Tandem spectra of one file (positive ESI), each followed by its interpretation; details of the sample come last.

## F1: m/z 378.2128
83.049	6	C5H7O+
97.065	4	C6H9O+
101.060	11	C5H9O2+
109.065	2
111.044	57	C6H7O2+
115.075	22	C6H11O2+
119.086	1
129.018	1
129.055	36	C6H9O3+
143.070	53	C7H11O3+
145.101	1
147.065	13	C6H11O4+
159.117	1
161.081	76	C7H13O4+
183.102	16	C10H15O3+
201.112	34	C10H17O4+
215.128	100	C11H19O4+
218.118	4
233.138	4	C11H21O5+
269.153	2
297.148	2
315.158	2
325.176	1
329.162	2
343.154	2
343.186	3
361.165	4
361.193	3
Interpretation: C17H32NO8+; most likely C17H28O8 as [M+NH4]+. No structure assigned. Class: Carboxylic acids and derivatives. It comes off at 8.0 min.
Structure candidates for C17H28O8 [M+NH4]+, most likely first: 0.07 COC(=O)CCCCC(=O)OCCCCOC(=O)CCCCC(=O)O (in silico); 0.04 O=C(O)CCCCCC(=O)OCCCCOC(=O)CCCCC(=O)O (in silico); 0.89 other

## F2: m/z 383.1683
81.070	1	C6H9+
93.070	1	C7H9+
95.086	2	C7H11+
99.044	1	C5H7O2+
105.070	1	C8H9+
107.086	1	C8H11+
109.065	3	C7H9O+
109.101	1	C8H13+
119.086	2	C9H11+
121.101	2	C9H13+
123.080	2	C8H11O+
131.086	1	C10H11+
133.101	1	C10H13+
135.081	1	C9H11O+
147.081	1	C10H11O+
149.096	2	C10H13O+
159.117	1	C12H15+
161.096	2	C11H13O+
163.076	1	C10H11O2+
171.117	1	C13H15+
177.056	2	C10H9O3+
191.107	3	C12H15O2+
192.138	2
203.107	1	C13H15O2+
233.117	10	C14H17O3+
348.187	2
366.202	2
383.168	100	C17H28NaO8+ (precursor)
Interpretation: C17H28NaO8+; most likely C17H28O8 as [M+Na]+. No structure assigned. Class: Carboxylic acids and derivatives. This ion alone may not settle the call. It comes off at 8.0 min.

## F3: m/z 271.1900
79.054	7	C6H7+
81.070	28	C6H9+
85.101	33	C6H13+
93.070	6	C7H9+
95.086	24	C7H11+
97.065	6	C6H9O+
99.081	15	C6H11O+
101.060	12	C5H9O2+
109.065	8	C7H9O+
109.101	7	C8H13+
111.044	12	C6H7O2+
113.096	45	C7H13O+
119.086	9	C9H11+
123.080	8	C8H11O+
125.060	7	C7H9O2+
129.055	28	C6H9O3+
137.060	7	C8H9O2+
137.096	6	C9H13O+
141.091	13	C8H13O2+
155.107	8	C9H15O2+
161.133	8	C12H17+
175.148	9	C13H19+ (loss of C2H8O4)
177.128	24	C12H17O+ (loss of C3H10O3)
179.143	6	C12H19O+ (loss of C3H8O3)
193.159	36	C13H21O+ (loss of C2H6O3)
203.143	7	C14H19O+ (loss of CH8O3)
221.154	100	C14H21O2+ (loss of CH6O2)
253.180	8	C15H25O3+ (loss of H2O)
Interpretation: C15H27O4+; most likely C15H26O4 as [M+H]+. No structure assigned. It comes off at 8.0 min.

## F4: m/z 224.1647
95.086	1
107.086	1
124.076	1
133.101	1
136.076	2
141.958	1
148.076	1
150.091	3	C9H12NO+ (loss of C4H10O)
152.107	4	C9H14NO+ (loss of C4H8O)
155.975	1
159.970	1
162.092	1
163.099	3
164.107	22	C10H14NO+ (loss of C3H8O)
178.123	4	C11H16NO+ (loss of C2H6O)
178.158	1
180.139	1
181.080	1
183.021	1
200.973	1
206.154	66	C13H20NO+ (loss of H2O)
224.165	100	C13H22NO2+ (precursor)
Interpretation: C13H22NO2+; most likely C13H21NO2 as [M+H]+. No structure assigned. It comes off at 8.0 min.

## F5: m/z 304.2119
81.070	5	C6H9+
83.086	4
93.070	3
95.049	10	C6H7O+
95.086	3
97.065	11	C6H9O+
99.044	3
99.081	14	C6H11O+
107.049	8	C7H7O+
107.085	5	C8H11+
111.044	5	C6H7O2+
117.091	5	C6H13O2+
121.065	16	C8H9O+
125.060	3
131.070	3
137.060	6	C8H9O2+
139.076	10	C8H11O2+
167.071	19	C9H11O3+
172.956	6
177.128	16	C12H17O+
191.143	15	C13H19O+
195.138	100	C12H19O2+
219.138	21	C14H19O2+ (loss of CH11NO3)
237.149	96	C14H21O3+ (loss of CH9NO2)
251.165	23	C15H23O3+ (loss of 2 H2O + NH3)
255.160	17	C14H23O4+ (loss of CH7NO)
269.176	4
273.170	7	C14H25O5+ (loss of CH5N)
Interpretation: The ion is C15H30NO5+. It comes off at 8.0 min.

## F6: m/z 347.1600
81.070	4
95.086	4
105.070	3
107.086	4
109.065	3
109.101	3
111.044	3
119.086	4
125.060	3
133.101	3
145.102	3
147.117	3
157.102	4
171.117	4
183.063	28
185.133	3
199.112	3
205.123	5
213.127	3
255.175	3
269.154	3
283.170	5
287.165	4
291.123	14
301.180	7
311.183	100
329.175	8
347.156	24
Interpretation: No confident match or formula. It comes off at 8.0 min.

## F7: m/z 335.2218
81.070	20	C6H9+
95.086	26	C7H11+
107.086	11	C8H11+
119.086	16	C9H11+
121.101	13	C9H13+
133.101	14	C10H13+
157.101	12	C12H13+
159.117	20	C12H15+
167.071	19	C9H11O3+
171.117	21	C13H15+
173.133	35	C13H17+
185.133	15	C14H17+
187.112	12	C13H15O+
187.148	12	C14H19+
197.133	13
199.148	19	C15H19+
201.128	11	C14H17O+
205.123	31	C13H17O2+
215.143	12	C15H19O+
217.123	26	C14H17O2+
219.138	30	C14H19O2+
243.138	38
253.195	15	C19H25+ (loss of CH6O4)
281.190	16	C20H25O+ (loss of 3 H2O)
299.200	46	C20H27O2+ (loss of 2 H2O)
305.211	50	C19H29O3+ (loss of CH2O)
317.211	100	C20H29O3+ (loss of H2O)
335.221	55	C20H31O4+ (precursor)
Interpretation: The ion is C20H31O4+. It comes off at 8.1 min.

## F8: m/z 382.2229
81.070	4	C6H9+
93.070	4	C7H9+
101.060	4
109.065	4
125.060	5	C7H9O2+
139.076	7	C8H11O2+
147.117	8	C11H15+
161.133	4	C12H17+
193.122	3
195.138	8	C12H19O2+
217.123	8	C14H17O2+
221.118	4
245.117	4
255.175	6	C18H23O+
273.185	17	C18H25O2+
283.169	8	C19H23O2+ (loss of CH9NO4)
287.164	4	C18H23O3+ (loss of C2H9NO3)
291.195	17	C18H27O3+ (loss of C2H5NO3)
301.180	23	C19H25O3+ (loss of CH7NO3)
315.159	4
319.190	18	C19H27O4+ (loss of CH5NO2)
329.175	10	C20H25O4+ (loss of 2 H2O + NH3)
333.133	4
333.170	7	C19H25O5+ (loss of CH7NO)
347.186	100	C20H27O5+ (loss of H2O + NH3)
365.160	3
365.197	52	C20H29O6+ (loss of NH3)
382.225	6	C20H32NO6+ (precursor)
Interpretation: C20H32NO6+; most likely C20H28O6 as [M+NH4]+. No structure assigned. It comes off at 8.1 min.

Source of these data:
Source given for the study: environmental samples
Mass spectrometer: Q Exactive
Sample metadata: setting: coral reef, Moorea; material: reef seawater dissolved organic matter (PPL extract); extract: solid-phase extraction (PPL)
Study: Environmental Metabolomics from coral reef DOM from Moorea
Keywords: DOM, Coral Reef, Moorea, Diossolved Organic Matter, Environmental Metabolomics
